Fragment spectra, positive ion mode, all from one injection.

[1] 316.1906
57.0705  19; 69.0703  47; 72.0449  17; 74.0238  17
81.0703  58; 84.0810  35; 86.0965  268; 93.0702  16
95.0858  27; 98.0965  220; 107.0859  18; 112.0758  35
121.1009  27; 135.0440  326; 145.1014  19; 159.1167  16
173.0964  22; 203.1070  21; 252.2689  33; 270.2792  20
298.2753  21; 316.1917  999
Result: C19H26NO3+; most likely C19H25NO3 as [M+H]+. No structure assigned. Likely class: Benzodioxoles. Confidence 0.95. tR 6.0 min.
Possible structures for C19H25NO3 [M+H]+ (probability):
- piperettine, O=C(CCCCC=Cc1ccc2c(c1)OCO2)N1CCCCC1 0.30
- CCC(C=CC(=O)N1CCCCC1)Cc1ccc2c(c1)OCO2 0.04
- something else 0.66

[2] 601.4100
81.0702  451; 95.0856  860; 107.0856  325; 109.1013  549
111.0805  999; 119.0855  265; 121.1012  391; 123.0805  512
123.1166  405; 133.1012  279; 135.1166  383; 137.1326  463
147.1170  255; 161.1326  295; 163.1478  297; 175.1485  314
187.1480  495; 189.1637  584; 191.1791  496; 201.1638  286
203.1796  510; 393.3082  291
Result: Tentative composition C36H57O7+. Confidence 0.80. tR 6.0 min.

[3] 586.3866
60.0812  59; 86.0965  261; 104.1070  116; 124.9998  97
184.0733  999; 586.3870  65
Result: Fragments are those of a lysophosphatidylcholine. Mass fits LPC 23:4, C31H56NO7P, as [M+H]+. tR 5.6 min.

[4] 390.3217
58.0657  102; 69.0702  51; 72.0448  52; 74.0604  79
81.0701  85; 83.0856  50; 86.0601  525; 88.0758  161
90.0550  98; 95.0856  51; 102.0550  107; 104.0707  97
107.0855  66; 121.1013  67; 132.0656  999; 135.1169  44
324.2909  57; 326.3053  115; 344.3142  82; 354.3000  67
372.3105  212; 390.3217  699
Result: C21H44NO5+; most likely C21H43NO5 as [M+H]+. No structure assigned. Confidence 0.95. tR 5.9 min.
Possible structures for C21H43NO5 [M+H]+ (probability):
- CCCCCCCCCCCCCCC(O)C(O)C(CO)NC(C)C(=O)O (in silico) 0.18
- something else 0.82

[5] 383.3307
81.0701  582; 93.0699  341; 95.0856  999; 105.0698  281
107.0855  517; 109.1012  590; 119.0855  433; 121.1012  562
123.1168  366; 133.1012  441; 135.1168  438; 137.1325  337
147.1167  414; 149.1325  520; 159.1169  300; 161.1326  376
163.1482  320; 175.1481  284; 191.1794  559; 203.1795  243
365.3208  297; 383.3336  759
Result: [M+H-H2O]+, C27H44O2, C12CCC(C(C)CCC(=O)C(C)C)C1(C)CCC1C2CC=C2CC(O)CCC21C, 24-oxocholesterol (LMST01010133) [level 2]. Belongs to Steroids and steroid derivatives. tR 5.8 min.

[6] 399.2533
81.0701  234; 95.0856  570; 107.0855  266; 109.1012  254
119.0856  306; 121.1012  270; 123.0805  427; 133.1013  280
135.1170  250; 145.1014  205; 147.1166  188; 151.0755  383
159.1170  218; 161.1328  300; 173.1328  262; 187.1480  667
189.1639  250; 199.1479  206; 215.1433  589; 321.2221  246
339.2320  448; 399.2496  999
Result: No confident match or formula. tR 5.7 min.

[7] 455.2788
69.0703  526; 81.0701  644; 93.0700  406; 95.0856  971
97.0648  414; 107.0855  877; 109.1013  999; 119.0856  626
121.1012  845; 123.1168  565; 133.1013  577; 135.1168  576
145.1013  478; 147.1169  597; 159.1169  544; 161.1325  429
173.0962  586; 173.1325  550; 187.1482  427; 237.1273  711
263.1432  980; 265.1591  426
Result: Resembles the [M+H]+ spectrum of 5-[5-(acetyloxymethyl)-1,2,4a-trimethyl-7-oxo-3,4,8,8a-tetrahydro-2H-naphthalen-1-yl]-3-methylpentanoic acid (CC(=O)OCC1=CC(=O)CC2C1(C)CCC(C)C2(C)CCC(C)CC(=O)O, m/z 379.2479); the precursor differs by +C6H4. So [M+H]+ of C28H38O5. Treat the relationship as a lead only. tR 5.8 min.

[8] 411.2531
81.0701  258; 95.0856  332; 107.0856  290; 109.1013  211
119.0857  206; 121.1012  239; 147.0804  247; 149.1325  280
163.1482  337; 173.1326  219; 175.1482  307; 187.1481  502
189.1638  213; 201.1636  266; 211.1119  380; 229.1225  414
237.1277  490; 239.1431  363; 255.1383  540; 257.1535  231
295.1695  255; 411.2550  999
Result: Tentative composition C26H35O4+. Confidence 0.83. tR 5.7 min.

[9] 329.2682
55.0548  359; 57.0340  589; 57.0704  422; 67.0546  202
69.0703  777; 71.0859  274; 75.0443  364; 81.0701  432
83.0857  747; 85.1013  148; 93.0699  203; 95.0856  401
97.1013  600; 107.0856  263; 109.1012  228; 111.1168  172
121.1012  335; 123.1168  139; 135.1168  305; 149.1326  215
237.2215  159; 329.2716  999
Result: Lipid MG 16:1 (C19H36O4, [M+H]+), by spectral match. Compound class: monoacylglycerol. tR 5.7 min.

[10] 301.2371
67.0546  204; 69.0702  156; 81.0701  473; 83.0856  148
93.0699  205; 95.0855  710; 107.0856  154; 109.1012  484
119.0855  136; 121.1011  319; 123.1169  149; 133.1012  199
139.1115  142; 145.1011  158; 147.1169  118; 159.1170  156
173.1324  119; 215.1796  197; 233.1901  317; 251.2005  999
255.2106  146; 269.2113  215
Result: C17H33O4+; most likely C17H32O4 as [M+H]+. No structure assigned. Likely class: Fatty Acyls. Confidence 0.98. tR 5.6 min.
Possible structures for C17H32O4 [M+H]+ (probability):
- methyl 16-hydroxy-9-oxohexadecanoate, COC(=O)CCCCCCCC(=O)CCCCCCCO 0.49
- methyl 16-hydroxy-8-oxohexadecanoate, COC(=O)CCCCCCC(=O)CCCCCCCCO 0.05
- something else 0.46

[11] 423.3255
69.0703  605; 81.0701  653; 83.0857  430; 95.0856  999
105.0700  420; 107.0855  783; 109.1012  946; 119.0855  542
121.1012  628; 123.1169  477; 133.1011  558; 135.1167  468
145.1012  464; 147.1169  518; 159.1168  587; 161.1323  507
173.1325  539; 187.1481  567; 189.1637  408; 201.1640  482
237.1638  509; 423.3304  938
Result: Not annotated. tR 5.8 min.

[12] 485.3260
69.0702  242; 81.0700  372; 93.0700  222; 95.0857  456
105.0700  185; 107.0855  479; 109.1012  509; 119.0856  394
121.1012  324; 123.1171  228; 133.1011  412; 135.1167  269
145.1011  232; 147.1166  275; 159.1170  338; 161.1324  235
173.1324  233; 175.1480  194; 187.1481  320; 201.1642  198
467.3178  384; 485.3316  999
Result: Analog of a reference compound (CC1(C(=O)O)CCC2(C)CCC3(C)C(=C2C1)CC(=O)C1C2(C)CCC(=O)C(C)(C)C2CCC13C); mass difference +15.9949, +O. That gives C30H44O5 ([M+H]+). Reads as an extra oxygen (hydroxylated or oxidized form). The formula is firmer than the structure. tR 6.0 min.

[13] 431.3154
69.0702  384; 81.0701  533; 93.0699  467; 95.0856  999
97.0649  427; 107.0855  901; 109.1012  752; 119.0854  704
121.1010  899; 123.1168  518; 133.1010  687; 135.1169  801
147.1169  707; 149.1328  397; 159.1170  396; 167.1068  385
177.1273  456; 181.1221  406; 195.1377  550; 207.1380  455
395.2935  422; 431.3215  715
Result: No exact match. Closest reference: ChenoDeoxyCholic acid, CC(CCC(=O)O)C1CCC2C3C(O)CC4CC(O)CCC4(C)C3CCC12C ([M+H-H2O]+ 375.2894), shifted by +56.0262 (+C3H4O). Ion formula C27H43O4+. The link is tentative. tR 6.0 min.

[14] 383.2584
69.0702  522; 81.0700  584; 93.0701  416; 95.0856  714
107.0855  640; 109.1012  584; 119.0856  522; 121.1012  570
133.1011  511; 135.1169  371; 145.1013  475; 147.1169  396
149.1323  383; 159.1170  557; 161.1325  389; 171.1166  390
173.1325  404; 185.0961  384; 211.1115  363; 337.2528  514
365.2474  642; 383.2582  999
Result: Tentative composition C25H35O3+. Confidence 0.81. tR 5.9 min.

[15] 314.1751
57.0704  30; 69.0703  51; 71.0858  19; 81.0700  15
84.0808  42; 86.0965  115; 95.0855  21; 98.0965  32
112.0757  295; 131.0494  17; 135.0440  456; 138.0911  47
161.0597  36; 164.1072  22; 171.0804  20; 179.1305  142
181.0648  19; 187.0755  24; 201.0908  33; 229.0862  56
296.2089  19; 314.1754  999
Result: The ion is C19H24NO3+. Likely class: Benzodioxoles. Confidence 1.00. tR 5.9 min.

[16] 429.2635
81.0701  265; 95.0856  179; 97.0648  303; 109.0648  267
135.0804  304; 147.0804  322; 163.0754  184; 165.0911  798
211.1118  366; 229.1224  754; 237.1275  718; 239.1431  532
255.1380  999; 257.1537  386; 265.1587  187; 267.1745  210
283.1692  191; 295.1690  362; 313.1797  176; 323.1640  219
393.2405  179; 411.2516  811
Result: The ion is C26H37O5+. Confidence 0.99. tR 5.7 min.

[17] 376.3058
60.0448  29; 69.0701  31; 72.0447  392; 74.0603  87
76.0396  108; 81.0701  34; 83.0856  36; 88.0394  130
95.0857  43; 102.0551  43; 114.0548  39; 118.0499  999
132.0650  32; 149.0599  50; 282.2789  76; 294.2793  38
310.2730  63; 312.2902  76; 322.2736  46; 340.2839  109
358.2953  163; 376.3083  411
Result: C20H42NO5+; most likely C20H41NO5 as [M+H]+. No structure assigned. Likely class: Carboxylic acids and derivatives. Confidence 1.00. tR 5.8 min.
Possible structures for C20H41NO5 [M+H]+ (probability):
- CCCCCCCCCCCCCCC(O)C(O)C(CO)NCC(=O)O (in silico) 0.19
- something else 0.81

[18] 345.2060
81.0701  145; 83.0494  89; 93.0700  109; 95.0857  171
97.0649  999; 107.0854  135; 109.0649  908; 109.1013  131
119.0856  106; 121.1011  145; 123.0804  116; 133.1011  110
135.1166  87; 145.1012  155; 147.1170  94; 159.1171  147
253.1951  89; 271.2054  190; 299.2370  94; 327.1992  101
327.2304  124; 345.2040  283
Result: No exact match. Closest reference: testosterone acetate, CC(=O)OC1CCC2C3CCC4=CC(=O)CCC4(C)C3CCC12C ([M+H]+ 331.2268), shifted by +13.9793 (+O -H2). Formula C21H28O4, [M+H]+. Treat the relationship as a lead only. tR 5.7 min.

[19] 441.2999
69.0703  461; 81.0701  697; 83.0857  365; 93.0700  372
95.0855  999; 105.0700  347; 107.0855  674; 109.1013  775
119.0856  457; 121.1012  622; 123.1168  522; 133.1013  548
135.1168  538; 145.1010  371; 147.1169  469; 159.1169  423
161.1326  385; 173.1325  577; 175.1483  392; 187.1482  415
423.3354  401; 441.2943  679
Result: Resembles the [M+H-H2O]+ spectrum of Asiatic Acid (CC1CCC2(C(=O)O)CCC3(C)C(=CCC4C5(C)CC(O)C(O)C(C)(CO)C5CCC43C)C2C1C, m/z 471.3469); the precursor differs by -C2H6. That gives C28H41O4+. The scaffold is a hypothesis. tR 5.6 min.

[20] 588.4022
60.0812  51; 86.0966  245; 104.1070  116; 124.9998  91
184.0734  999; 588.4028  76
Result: Fragments are those of a lysophosphatidylcholine. Mass fits LPC 23:3, C31H58NO7P, as [M+H]+. tR 5.9 min.

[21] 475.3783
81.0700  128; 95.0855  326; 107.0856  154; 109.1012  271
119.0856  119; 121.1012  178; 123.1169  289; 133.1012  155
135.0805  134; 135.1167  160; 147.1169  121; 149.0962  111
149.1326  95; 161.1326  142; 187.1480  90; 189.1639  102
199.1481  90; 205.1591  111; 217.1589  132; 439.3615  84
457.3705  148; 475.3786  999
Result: Level 3: related to the [M+H-2H2O]+ ion of Protopanaxatriol, CC(C)=CCCC(C)(O)C1CCC2(C)C1C(O)CC1C3(C)CCC(O)C(C)(C)C3C(O)CC12C, with +H2O2 (+34.0055 Da). That gives C30H51O4+. Likely change: two hydroxyls across a double bond. The formula is firmer than the structure. tR 5.7 min.

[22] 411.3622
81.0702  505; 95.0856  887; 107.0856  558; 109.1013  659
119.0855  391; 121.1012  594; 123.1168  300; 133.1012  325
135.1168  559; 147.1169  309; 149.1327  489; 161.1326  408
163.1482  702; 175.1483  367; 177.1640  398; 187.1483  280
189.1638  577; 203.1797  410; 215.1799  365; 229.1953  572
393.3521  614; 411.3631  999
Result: Level 3: related to the [M+H]+ ion of Soyaspongenol C, CC1(C)C=CC2(C)CCC3(C)C(=CCC4C5(C)CCC(O)C(C)(CO)C5CCC43C)C2C1, with -CH2O (-30.0106 Da). Ion C29H47O+, neutral C29H46O. The scaffold is a hypothesis. tR 6.0 min.

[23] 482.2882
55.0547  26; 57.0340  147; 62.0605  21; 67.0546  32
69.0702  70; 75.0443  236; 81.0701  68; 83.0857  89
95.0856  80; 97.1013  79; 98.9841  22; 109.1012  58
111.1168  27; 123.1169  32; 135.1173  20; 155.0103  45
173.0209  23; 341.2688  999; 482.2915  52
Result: The ion is C22H45NO8P+. Likely class: Glycerophospholipids. Confidence 1.00. tR 5.6 min.

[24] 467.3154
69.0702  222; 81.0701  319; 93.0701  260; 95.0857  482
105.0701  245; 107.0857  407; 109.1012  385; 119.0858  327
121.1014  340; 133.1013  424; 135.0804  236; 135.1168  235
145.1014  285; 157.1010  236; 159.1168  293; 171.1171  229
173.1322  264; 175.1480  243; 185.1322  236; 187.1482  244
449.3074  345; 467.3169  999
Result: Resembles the [M+H]+ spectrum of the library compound (CC1(C(=O)O)CCC2(C)CCC3(C)C(=C2C1)CC(=O)C1C2(C)CCC(=O)C(C)(C)C2CCC13C, m/z 469.3312); the precursor differs by -H2. So [M+H]+ of C30H42O4. Probably two fewer hydrogens (one more ring or double bond); the site is not known. Treat the relationship as a lead only. tR 5.8 min.

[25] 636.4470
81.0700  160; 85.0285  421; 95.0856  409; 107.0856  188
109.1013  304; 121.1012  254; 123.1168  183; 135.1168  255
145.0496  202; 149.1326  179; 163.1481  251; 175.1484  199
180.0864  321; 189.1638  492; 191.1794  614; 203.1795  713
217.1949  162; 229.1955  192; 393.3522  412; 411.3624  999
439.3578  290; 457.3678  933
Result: The ion is C36H62NO8+. Likely class: Prenol lipids. Confidence 1.00. tR 6.0 min.

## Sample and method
Source given for the study: environmental samples
Mass spectrometer: Q Exactive
Method: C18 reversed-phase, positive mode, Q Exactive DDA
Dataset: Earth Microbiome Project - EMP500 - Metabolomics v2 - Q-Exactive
